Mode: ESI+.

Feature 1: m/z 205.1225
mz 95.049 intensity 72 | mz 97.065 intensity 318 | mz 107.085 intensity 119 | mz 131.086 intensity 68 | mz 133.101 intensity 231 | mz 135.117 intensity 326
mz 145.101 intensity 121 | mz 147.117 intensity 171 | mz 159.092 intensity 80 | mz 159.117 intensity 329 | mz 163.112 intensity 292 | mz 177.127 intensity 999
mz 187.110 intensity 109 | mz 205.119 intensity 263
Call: Composition C13H17O2+; not identified further. Retention 3.7 min.
Assigned peaks: 95.049: C6H7O+; 97.065: C6H9O+; 107.085: C8H11+; 131.086: C10H11+; 133.101: C10H13+; 135.117: C10H15+; 145.101: C11H13+; 147.117: C11H15+; 159.117: C12H15+; 163.112: C11H15O+; 177.127: C12H17O+

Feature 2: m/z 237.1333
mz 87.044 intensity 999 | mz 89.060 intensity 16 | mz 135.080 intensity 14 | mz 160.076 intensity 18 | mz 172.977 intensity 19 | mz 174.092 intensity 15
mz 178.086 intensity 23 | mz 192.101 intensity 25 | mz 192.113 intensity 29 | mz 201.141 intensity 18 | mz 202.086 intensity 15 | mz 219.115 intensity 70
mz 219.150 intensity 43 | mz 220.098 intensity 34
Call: Likely formula C10H20O6 ([M+H]+, ion C10H21O6+). Retention 3.2 min.
Assigned peaks: 87.044: C4H7O2+
Possible structures for C10H20O6 [M+H]+ (probability): 0.18 2-[2-[2-(2-hydroxyethoxy)ethoxy]ethoxy]ethyl acetate, CC(=O)OCCOCCOCCOCCO (in silico); 0.82 something else

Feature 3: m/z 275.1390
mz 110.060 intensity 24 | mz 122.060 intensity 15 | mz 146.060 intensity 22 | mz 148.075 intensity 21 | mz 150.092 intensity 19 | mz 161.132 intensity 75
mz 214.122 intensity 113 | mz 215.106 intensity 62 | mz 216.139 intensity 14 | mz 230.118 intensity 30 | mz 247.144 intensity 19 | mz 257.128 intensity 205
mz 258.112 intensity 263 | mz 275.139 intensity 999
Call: Composition C15H19N2O3+; not identified further. Retention 3.8 min.
Assigned peaks: 110.060: C6H8NO+; 122.060: C7H8NO+; 146.060: C9H8NO+; 148.075: C9H10NO+; 150.092: C9H12NO+; 161.132: C12H17+; 214.122: C14H16NO+; 215.106: C14H15O2+; 216.139: C14H18NO+; 230.118: C14H16NO2+; 247.144: C14H19N2O2+; 257.128: C15H17N2O2+; 258.112: C15H16NO3+; 275.139: C15H19N2O3+ precursor

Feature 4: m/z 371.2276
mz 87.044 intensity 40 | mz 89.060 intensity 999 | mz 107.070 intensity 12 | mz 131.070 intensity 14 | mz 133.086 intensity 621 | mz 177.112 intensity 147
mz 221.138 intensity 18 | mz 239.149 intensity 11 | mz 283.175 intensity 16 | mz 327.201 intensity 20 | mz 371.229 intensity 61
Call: Composition C16H35O9+; not identified further. Likely class: Organooxygen compounds. Retention 3.6 min.
Assigned peaks: 89.060: C4H9O2+; 133.086: C6H13O3+; 177.112: C8H17O4+; 371.229: C16H35O9+ precursor

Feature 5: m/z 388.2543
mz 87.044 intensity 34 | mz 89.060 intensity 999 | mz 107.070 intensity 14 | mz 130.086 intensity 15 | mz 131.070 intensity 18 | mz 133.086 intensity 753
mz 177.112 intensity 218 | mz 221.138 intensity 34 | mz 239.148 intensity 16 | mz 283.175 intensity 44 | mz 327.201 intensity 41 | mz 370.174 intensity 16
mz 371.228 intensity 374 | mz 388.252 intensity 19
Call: [M+NH4]+ of C16H34O9: Octaethylene glycol, OCCOCCOCCOCCOCCOCCOCCOCCO. Likely class: Organooxygen compounds. Retention 3.6 min.
Assigned peaks: 89.060: C4H9O2+ (piece *CCOCCO); 133.086: C6H13O3+ (piece *CCOCCOCCO); 177.112: C8H17O4+ (piece *CCOCCOCCOCCO); 283.175: C12H27O7+ (piece *OCCOCCOCCOCCOCCOCCO); 327.201: C14H31O8+ (piece *OCCOCCOCCOCCOCCOCCOCCO); 371.228: C16H35O9+; 388.252: C16H38NO9+ precursor
Possible structures for C16H34O9 [M+NH4]+ (probability): 0.92 Octaethylene glycol, OCCOCCOCCOCCOCCOCCOCCOCCO; 0.08 something else

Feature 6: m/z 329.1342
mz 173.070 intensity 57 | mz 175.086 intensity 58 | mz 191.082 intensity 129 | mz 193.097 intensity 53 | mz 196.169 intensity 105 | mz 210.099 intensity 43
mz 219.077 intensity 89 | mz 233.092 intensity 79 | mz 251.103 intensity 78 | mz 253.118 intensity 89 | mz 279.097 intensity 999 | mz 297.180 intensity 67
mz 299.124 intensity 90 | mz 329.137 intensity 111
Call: Likely formula C14H20N2O7 ([M+H]+, ion C14H21N2O7+). Retention 3.6 min.
Assigned peaks: 173.070: C10H9N2O+; 175.086: C10H11N2O+; 191.082: C10H11N2O2+; 193.097: C10H13N2O2+; 219.077: C11H11N2O3+; 233.092: C12H13N2O3+; 251.103: C12H15N2O4+; 253.118: C12H17N2O4+; 279.097: C13H15N2O5+; 299.124: C13H19N2O6+; 329.137: C14H21N2O7+ precursor

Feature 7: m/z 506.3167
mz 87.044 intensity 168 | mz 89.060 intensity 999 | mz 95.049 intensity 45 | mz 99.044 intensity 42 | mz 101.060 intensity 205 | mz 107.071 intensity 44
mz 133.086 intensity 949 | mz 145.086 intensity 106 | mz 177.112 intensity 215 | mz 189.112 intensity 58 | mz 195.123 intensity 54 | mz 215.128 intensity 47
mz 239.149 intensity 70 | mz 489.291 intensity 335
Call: Likely formula C21H44O12 ([M+NH4]+, ion C21H48NO12+). Retention 3.9 min.
Assigned peaks: 87.044: C4H7O2+; 89.060: C4H9O2+; 95.049: C6H7O+; 99.044: C5H7O2+; 101.060: C5H9O2+; 107.071: C4H11O3+; 133.086: C6H13O3+; 145.086: C7H13O3+; 177.112: C8H17O4+; 189.112: C9H17O4+; 195.123: C8H19O5+; 215.128: C11H19O4+; 239.149: C10H23O6+; 489.291: C21H45O12+
Possible structures for C21H44O12 [M+NH4]+ (probability): 0.06 OCCOCCOCCOCCOCCOCC(O)COCCOCCOCCOCCO (in silico); 0.06 OCCOCCOCCOCCOCCOCCOCC(O)COCCOCCOCCO (in silico); 0.88 something else

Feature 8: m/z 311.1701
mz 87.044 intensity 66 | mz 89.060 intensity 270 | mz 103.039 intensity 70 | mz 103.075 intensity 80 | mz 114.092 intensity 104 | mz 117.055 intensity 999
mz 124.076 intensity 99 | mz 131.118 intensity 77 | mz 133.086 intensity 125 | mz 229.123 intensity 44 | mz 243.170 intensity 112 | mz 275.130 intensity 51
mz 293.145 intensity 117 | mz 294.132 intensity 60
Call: Likely formula C13H26O8 ([M+H]+, ion C13H27O8+). Retention 3.8 min.
Assigned peaks: 87.044: C4H7O2+; 89.060: C4H9O2+; 103.039: C4H7O3+; 103.075: C5H11O2+; 117.055: C5H9O3+; 133.086: C6H13O3+

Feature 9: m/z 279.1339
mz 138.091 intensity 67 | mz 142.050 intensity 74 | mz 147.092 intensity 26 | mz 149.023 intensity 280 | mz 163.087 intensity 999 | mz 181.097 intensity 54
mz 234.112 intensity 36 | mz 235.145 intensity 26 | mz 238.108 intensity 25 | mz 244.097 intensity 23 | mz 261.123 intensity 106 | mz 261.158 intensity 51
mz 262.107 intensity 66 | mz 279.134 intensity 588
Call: Tentative composition C14H19N2O4+. Retention 3.5 min.
Assigned peaks: 138.091: C8H12NO+; 142.050: C6H8NO3+; 149.023: C8H5O3+; 163.087: C9H11N2O+; 181.097: C9H13N2O2+; 261.123: C14H17N2O3+; 262.107: C14H16NO4+; 279.134: C14H19N2O4+ precursor

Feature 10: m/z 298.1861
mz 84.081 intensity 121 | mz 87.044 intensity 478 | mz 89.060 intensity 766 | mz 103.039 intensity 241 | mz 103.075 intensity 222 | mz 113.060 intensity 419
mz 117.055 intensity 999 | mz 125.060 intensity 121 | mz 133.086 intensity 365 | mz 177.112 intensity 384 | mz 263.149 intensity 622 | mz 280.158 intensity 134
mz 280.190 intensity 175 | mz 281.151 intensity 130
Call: Likely formula C12H24O7 ([M+NH4]+, ion C12H28NO7+). Retention 3.5 min.
Assigned peaks: 87.044: C4H7O2+; 89.060: C4H9O2+; 103.039: C4H7O3+; 103.075: C5H11O2+; 113.060: C6H9O2+; 117.055: C5H9O3+; 125.060: C7H9O2+; 133.086: C6H13O3+; 177.112: C8H17O4+; 263.149: C12H23O6+
Possible structures for C12H24O7 [M+NH4]+ (probability): 0.13 O=C(CCOCCOCCOCCO)OCCCO (in silico); 0.87 something else

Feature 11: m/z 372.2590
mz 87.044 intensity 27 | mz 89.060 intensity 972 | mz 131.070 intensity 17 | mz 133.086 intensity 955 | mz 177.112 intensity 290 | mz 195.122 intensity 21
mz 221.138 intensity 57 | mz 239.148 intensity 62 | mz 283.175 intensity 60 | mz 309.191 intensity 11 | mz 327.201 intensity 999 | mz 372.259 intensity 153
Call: Likely formula C16H34O8 ([M+NH4]+, ion C16H38NO8+). Retention 3.3 min.
Assigned peaks: 89.060: C4H9O2+; 133.086: C6H13O3+; 177.112: C8H17O4+; 239.148: C10H23O6+; 283.175: C12H27O7+; 327.201: C14H31O8+; 372.259: C16H38NO8+ precursor
Possible structures for C16H34O8 [M+NH4]+ (probability): 0.20 CCOCCOCCOCCOCCOCCOCCOCCO; 0.80 something else

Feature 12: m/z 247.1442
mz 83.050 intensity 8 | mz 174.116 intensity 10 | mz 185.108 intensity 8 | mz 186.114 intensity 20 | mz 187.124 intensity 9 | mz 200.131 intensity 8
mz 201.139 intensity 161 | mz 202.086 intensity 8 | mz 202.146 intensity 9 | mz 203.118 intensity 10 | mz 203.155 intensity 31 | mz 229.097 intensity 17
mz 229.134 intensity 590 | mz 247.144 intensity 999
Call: Composition C14H19N2O2+; not identified further. Retention 3.6 min.
Assigned peaks: 201.139: C13H17N2+; 203.155: C13H19N2+; 229.134: C14H17N2O+; 247.144: C14H19N2O2+ precursor

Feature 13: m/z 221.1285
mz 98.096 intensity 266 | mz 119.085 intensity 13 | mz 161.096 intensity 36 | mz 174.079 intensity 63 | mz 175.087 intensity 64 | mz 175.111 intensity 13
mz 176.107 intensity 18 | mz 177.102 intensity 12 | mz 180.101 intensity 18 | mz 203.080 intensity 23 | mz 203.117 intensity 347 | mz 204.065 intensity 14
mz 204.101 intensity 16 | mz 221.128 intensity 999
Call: Composition C12H17N2O2+; not identified further. Retention 3.2 min.
Assigned peaks: 98.096: C6H12N+; 161.096: C11H13O+; 174.079: C10H10N2O+•; 175.087: C10H11N2O+; 176.107: C11H14NO+; 180.101: C10H14NO2+; 203.117: C12H15N2O+; 204.101: C12H14NO2+; 221.128: C12H17N2O2+ precursor

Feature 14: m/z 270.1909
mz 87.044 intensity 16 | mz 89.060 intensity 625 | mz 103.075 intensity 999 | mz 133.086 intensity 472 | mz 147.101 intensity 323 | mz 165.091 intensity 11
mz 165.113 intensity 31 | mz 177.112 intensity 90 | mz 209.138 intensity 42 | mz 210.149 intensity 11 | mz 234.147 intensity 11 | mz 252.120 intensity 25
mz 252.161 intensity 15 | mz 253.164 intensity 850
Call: [M+NH4]+ of C11H24O6: 2,5,8,11,14-Pentaoxahexadecan-16-ol, COCCOCCOCCOCCOCCO. Likely class: Organooxygen compounds. Retention 3.3 min.
Assigned peaks: 89.060: C4H9O2+; 103.075: C5H11O2+ (piece *CCOCCOC); 133.086: C6H13O3+; 147.101: C7H15O3+ (piece *CCOCCOCCOC); 177.112: C8H17O4+; 209.138: C9H21O5+; 253.164: C11H25O6+
Possible structures for C11H24O6 [M+NH4]+ (probability): 0.95 2,5,8,11,14-Pentaoxahexadecan-16-ol, COCCOCCOCCOCCOCCO; 0.05 something else

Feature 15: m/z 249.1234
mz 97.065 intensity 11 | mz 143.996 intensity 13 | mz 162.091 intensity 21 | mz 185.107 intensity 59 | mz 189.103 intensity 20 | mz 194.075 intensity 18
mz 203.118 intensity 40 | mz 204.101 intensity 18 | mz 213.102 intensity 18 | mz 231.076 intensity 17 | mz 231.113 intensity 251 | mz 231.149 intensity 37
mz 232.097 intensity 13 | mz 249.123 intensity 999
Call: Composition C13H17N2O3+; not identified further. Retention 3.2 min.
Assigned peaks: 97.065: C6H9O+; 162.091: C10H12NO+; 185.107: C12H13N2+; 203.118: C12H15N2O+; 204.101: C12H14NO2+; 213.102: C13H13N2O+; 231.113: C13H15N2O2+; 232.097: C13H14NO3+; 249.123: C13H17N2O3+ precursor

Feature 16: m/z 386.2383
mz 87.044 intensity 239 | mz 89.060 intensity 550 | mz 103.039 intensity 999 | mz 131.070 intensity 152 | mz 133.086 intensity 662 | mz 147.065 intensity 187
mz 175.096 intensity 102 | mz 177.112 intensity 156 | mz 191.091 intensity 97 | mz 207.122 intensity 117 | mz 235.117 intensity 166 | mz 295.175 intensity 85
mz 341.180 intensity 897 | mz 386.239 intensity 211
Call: Likely formula C16H32O9 ([M+NH4]+, ion C16H36NO9+). Retention 3.4 min.
Assigned peaks: 87.044: C4H7O2+; 89.060: C4H9O2+; 103.039: C4H7O3+; 131.070: C6H11O3+; 133.086: C6H13O3+; 147.065: C6H11O4+; 175.096: C8H15O4+; 177.112: C8H17O4+; 191.091: C8H15O5+; 207.122: C9H19O5+; 295.175: C13H27O7+; 341.180: C14H29O9+; 386.239: C16H36NO9+ precursor
Possible structures for C16H32O9 [M+NH4]+ (probability): 0.14 CCOC(=O)COCCOCCOCCOCCOCCOCCO; 0.86 something else

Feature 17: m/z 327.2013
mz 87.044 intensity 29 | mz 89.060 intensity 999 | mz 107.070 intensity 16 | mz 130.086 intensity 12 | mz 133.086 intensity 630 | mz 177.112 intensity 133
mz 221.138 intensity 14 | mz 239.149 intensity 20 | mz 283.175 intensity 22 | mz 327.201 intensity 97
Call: Composition C14H31O8+; not identified further. Likely class: Organooxygen compounds. Retention 3.3 min.
Assigned peaks: 89.060: C4H9O2+; 133.086: C6H13O3+; 177.112: C8H17O4+; 327.201: C14H31O8+ precursor

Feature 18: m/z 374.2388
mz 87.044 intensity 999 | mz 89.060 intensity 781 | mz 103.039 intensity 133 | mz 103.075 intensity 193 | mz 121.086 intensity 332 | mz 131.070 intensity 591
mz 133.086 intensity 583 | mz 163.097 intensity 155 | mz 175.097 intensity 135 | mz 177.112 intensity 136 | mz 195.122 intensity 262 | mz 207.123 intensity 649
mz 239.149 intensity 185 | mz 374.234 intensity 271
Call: Likely formula C15H32O9 ([M+NH4]+, ion C15H36NO9+). Retention 3.5 min.
Assigned peaks: 87.044: C4H7O2+; 89.060: C4H9O2+; 103.039: C4H7O3+; 103.075: C5H11O2+; 121.086: C5H13O3+; 131.070: C6H11O3+; 133.086: C6H13O3+; 163.097: C7H15O4+; 175.097: C8H15O4+; 177.112: C8H17O4+; 195.122: C8H19O5+; 239.149: C10H23O6+; 374.234: C15H36NO9+ precursor
Possible structures for C15H32O9 [M+NH4]+ (probability): 0.16 OCCOCCOCCOCCOCCOCCOCC(O)CO; 0.84 something else

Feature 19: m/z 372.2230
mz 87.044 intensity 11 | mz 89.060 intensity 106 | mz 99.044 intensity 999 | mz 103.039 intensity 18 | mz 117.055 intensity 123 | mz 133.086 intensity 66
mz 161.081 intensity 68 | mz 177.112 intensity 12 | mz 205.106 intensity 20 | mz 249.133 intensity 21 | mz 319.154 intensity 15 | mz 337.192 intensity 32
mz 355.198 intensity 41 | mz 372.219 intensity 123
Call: Likely formula C15H30O9 ([M+NH4]+, ion C15H34NO9+). Retention 3.7 min.
Assigned peaks: 89.060: C4H9O2+; 99.044: C5H7O2+; 117.055: C5H9O3+; 133.086: C6H13O3+; 161.081: C7H13O4+; 372.219: C15H34NO9+ precursor

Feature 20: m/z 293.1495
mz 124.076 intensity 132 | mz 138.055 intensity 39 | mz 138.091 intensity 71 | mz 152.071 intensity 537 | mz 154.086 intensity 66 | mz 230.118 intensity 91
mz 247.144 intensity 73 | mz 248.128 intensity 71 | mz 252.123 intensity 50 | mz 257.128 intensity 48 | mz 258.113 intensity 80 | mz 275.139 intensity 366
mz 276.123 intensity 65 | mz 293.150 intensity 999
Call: Composition C15H21N2O4+; not identified further. Retention 3.6 min.
Assigned peaks: 124.076: C7H10NO+; 138.055: C7H8NO2+; 138.091: C8H12NO+; 152.071: C8H10NO2+; 154.086: C8H12NO2+; 230.118: C14H16NO2+; 247.144: C14H19N2O2+; 248.128: C14H18NO3+; 252.123: C13H18NO4+; 257.128: C15H17N2O2+; 258.113: C15H16NO3+; 275.139: C15H19N2O3+; 276.123: C15H18NO4+; 293.150: C15H21N2O4+ precursor
Possible structures for C15H20N2O4 [M+H]+ (probability): 0.10 Epiderstatin, CC1CC(C)C(O)=NC1=CC(=O)CC1CC(=O)N=C(O)C1; 0.05 Bripiodionen, CC(C)C1OC(=C2C(=O)C(CC(N)=O)N=C2O)C=CC1C; 0.85 something else

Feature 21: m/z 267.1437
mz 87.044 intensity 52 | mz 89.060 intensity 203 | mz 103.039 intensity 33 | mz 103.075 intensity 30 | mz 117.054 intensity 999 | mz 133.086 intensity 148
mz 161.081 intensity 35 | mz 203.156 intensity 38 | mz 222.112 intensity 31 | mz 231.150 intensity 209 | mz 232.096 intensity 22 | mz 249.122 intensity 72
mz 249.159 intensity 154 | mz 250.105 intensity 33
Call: Likely formula C11H22O7 ([M+H]+, ion C11H23O7+). Retention 3.4 min.
Assigned peaks: 87.044: C4H7O2+; 89.060: C4H9O2+; 117.054: C5H9O3+; 133.086: C6H13O3+

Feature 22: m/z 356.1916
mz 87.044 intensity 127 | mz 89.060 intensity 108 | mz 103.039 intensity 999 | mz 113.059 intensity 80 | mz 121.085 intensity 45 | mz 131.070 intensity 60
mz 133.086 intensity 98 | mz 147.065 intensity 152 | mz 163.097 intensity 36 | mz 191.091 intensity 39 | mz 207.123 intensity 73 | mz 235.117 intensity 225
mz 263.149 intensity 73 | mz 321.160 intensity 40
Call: Likely formula C14H26O9 ([M+NH4]+, ion C14H30NO9+). Likely class: Carboxylic acids and derivatives. Retention 3.9 min.
Assigned peaks: 87.044: C4H7O2+; 89.060: C4H9O2+; 103.039: C4H7O3+; 113.059: C6H9O2+; 121.085: C5H13O3+; 131.070: C6H11O3+; 133.086: C6H13O3+; 147.065: C6H11O4+; 207.123: C9H19O5+; 235.117: C10H19O6+; 263.149: C12H23O6+

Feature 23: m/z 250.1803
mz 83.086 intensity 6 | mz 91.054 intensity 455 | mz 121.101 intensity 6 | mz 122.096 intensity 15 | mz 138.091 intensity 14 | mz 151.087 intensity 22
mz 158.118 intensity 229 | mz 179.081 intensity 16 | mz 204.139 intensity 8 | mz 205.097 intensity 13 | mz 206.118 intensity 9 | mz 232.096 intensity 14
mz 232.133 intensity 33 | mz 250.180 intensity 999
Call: Likely formula C15H24NO2 ([M]+, ion C15H24NO2+). Retention 3.6 min.
Assigned peaks: 91.054: C7H7+; 158.118: C8H16NO2+; 250.180: C15H24NO2+ precursor
Possible structures (probability): 0.21 C[N+](C)(CCCCCC(=O)O)Cc1ccccc1 as [M]+ (in silico); 0.03 8-(benzylamino)octanoic acid, O=C(O)CCCCCCCNCc1ccccc1 as [M+H]+; 0.76 something else

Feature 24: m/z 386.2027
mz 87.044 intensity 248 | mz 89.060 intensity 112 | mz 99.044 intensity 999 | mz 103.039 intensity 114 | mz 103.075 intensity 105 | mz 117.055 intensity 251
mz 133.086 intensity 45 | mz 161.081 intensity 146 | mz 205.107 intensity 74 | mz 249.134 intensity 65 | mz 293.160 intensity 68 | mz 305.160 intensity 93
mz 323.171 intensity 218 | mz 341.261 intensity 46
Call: Likely formula C15H28O10 ([M+NH4]+, ion C15H32NO10+). Retention 3.8 min.
Assigned peaks: 87.044: C4H7O2+; 89.060: C4H9O2+; 99.044: C5H7O2+; 103.039: C4H7O3+; 103.075: C5H11O2+; 117.055: C5H9O3+; 133.086: C6H13O3+; 161.081: C7H13O4+; 205.107: C9H17O5+; 249.134: C11H21O6+; 293.160: C13H25O7+; 305.160: C14H25O7+; 323.171: C14H27O8+

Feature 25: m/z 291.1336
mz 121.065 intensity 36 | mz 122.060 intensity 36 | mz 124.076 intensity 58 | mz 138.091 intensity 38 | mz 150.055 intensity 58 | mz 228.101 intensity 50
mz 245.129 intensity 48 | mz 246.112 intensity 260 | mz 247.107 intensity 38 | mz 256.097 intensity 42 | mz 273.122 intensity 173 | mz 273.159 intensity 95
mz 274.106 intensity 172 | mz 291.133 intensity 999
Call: Composition C15H19N2O4+; not identified further. Retention 3.3 min.
Assigned peaks: 121.065: C8H9O+; 122.060: C7H8NO+; 124.076: C7H10NO+; 138.091: C8H12NO+; 150.055: C8H8NO2+; 228.101: C14H14NO2+; 246.112: C14H16NO3+; 247.107: C13H15N2O3+; 256.097: C15H14NO3+; 273.122: C15H17N2O3+; 291.133: C15H19N2O4+ precursor

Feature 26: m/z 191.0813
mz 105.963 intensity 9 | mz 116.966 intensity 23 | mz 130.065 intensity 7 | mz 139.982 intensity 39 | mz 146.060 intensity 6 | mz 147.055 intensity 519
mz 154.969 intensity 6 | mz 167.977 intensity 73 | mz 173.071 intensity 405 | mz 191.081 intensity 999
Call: Composition C10H11N2O2+; not identified further. Retention 3.6 min.
Assigned peaks: 147.055: C8H7N2O+; 173.071: C10H9N2O+; 191.081: C10H11N2O2+ precursor
Possible structures for C10H10N2O2 [M+H]+ (probability): 0.10 3-(2-Hydroxyethyl)quinazolin-4(3H)-one, O=c1c2ccccc2ncn1CCO; 0.90 something else

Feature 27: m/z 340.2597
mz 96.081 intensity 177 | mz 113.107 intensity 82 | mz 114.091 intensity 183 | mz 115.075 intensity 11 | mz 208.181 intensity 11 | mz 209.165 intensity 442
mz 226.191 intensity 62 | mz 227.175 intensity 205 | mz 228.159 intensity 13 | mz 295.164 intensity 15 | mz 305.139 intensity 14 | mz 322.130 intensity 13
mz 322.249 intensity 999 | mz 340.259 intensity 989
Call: Composition C18H34N3O3+; not identified further. Likely class: Lactams. Retention 3.7 min.
Assigned peaks: 96.081: C6H10N+; 113.107: C6H13N2+; 114.091: C6H12NO+; 209.165: C12H21N2O+; 226.191: C12H24N3O+; 227.175: C12H23N2O2+; 322.249: C18H32N3O2+; 340.259: C18H34N3O3+ precursor

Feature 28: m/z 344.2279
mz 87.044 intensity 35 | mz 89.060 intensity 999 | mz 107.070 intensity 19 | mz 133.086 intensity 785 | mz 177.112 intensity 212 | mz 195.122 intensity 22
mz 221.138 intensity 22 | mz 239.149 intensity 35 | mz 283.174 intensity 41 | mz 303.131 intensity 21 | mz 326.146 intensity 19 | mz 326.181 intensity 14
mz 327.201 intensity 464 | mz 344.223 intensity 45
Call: [M+NH4]+ of C14H30O8: heptaethylene glycol, OCCOCCOCCOCCOCCOCCOCCO. Likely class: Organooxygen compounds. Retention 3.4 min.
Assigned peaks: 89.060: C4H9O2+ (piece *CCOCCO); 133.086: C6H13O3+ (piece *CCOCCOCCO); 177.112: C8H17O4+ (piece *CCOCCOCCOCCO); 283.174: C12H27O7+ (piece *OCCOCCOCCOCCOCCOCCO); 327.201: C14H31O8+
Possible structures for C14H30O8 [M+NH4]+ (probability): 0.96 heptaethylene glycol, OCCOCCOCCOCCOCCOCCOCCO; 0.04 something else

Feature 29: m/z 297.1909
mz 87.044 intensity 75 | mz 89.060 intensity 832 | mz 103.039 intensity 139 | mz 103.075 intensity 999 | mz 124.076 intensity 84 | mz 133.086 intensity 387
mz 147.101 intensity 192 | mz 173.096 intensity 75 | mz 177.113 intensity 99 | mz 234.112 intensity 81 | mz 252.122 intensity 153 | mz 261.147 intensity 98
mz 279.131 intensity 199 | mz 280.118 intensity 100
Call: Likely formula C13H28O7 ([M+H]+, ion C13H29O7+). Retention 3.7 min.
Assigned peaks: 87.044: C4H7O2+; 89.060: C4H9O2+; 103.039: C4H7O3+; 103.075: C5H11O2+; 133.086: C6H13O3+; 147.101: C7H15O3+; 177.113: C8H17O4+
Possible structures for C13H28O7 [M+H]+ (probability): 0.46 hexaethylene glycol monomethyl ether, COCCOCCOCCOCCOCCOCCO; 0.54 something else

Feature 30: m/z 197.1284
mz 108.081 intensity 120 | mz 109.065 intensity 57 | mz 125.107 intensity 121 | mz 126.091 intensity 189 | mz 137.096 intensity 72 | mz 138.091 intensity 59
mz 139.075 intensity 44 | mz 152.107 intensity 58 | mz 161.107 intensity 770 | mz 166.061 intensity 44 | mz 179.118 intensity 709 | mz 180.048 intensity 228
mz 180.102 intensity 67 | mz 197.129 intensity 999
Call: Composition C10H17N2O2+; not identified further. Retention 3.4 min.
Assigned peaks: 108.081: C7H10N+; 109.065: C7H9O+; 125.107: C7H13N2+; 126.091: C7H12NO+; 137.096: C9H13O+; 138.091: C8H12NO+; 139.075: C8H11O2+; 152.107: C9H14NO+; 161.107: C10H13N2+; 179.118: C10H15N2O+; 180.102: C10H14NO2+; 197.129: C10H17N2O2+ precursor

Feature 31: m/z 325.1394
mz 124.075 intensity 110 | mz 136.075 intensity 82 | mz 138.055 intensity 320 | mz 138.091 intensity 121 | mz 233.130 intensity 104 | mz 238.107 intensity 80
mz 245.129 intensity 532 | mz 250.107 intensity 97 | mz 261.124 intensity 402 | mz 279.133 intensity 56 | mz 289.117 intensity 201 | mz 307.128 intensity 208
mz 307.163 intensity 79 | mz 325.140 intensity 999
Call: Composition C15H21N2O6+; not identified further. Retention 3.2 min.
Assigned peaks: 124.075: C7H10NO+; 136.075: C8H10NO+; 138.055: C7H8NO2+; 138.091: C8H12NO+; 238.107: C12H16NO4+; 245.129: C14H17N2O2+; 250.107: C13H16NO4+; 261.124: C14H17N2O3+; 279.133: C14H19N2O4+; 289.117: C15H17N2O4+; 307.128: C15H19N2O5+; 325.140: C15H21N2O6+ precursor

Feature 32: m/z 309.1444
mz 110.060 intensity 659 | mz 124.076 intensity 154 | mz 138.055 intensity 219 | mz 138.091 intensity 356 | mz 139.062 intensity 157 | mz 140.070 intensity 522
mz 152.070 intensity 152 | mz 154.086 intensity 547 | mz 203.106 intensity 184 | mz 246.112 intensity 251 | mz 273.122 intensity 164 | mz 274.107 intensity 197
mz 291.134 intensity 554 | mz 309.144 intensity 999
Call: Composition C15H21N2O5+; not identified further. Retention 3.4 min.
Assigned peaks: 110.060: C6H8NO+; 124.076: C7H10NO+; 138.055: C7H8NO2+; 138.091: C8H12NO+; 139.062: C7H9NO2+•; 140.070: C7H10NO2+; 152.070: C8H10NO2+; 154.086: C8H12NO2+; 203.106: C13H15O2+; 246.112: C14H16NO3+; 274.107: C15H16NO4+; 291.134: C15H19N2O4+; 309.144: C15H21N2O5+ precursor

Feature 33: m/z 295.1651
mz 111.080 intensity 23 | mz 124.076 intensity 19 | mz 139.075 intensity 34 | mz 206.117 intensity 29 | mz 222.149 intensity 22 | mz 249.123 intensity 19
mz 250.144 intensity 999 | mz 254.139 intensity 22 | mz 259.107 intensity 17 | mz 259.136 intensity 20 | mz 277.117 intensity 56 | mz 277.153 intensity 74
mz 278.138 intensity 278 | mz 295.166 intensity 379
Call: Composition C15H23N2O4+; not identified further. Retention 3.2 min.
Assigned peaks: 250.144: C14H20NO3+; 278.138: C15H20NO4+; 295.166: C15H23N2O4+ precursor

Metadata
Source given for the study: environmental samples
Instrument: Q Exactive
Preparation in this study: PPL solid-phase extraction of seawater DOM acidified to different pH; non-targeted LC-MS/MS on Q Exactive.
Study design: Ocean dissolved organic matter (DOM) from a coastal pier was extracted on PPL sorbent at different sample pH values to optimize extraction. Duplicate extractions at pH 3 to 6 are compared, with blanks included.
This injection: setting: coastal pier, seawater; material: seawater dissolved organic matter; treatment: sample pH 4 before extraction; extract: PPL solid-phase extraction at pH 4
Project: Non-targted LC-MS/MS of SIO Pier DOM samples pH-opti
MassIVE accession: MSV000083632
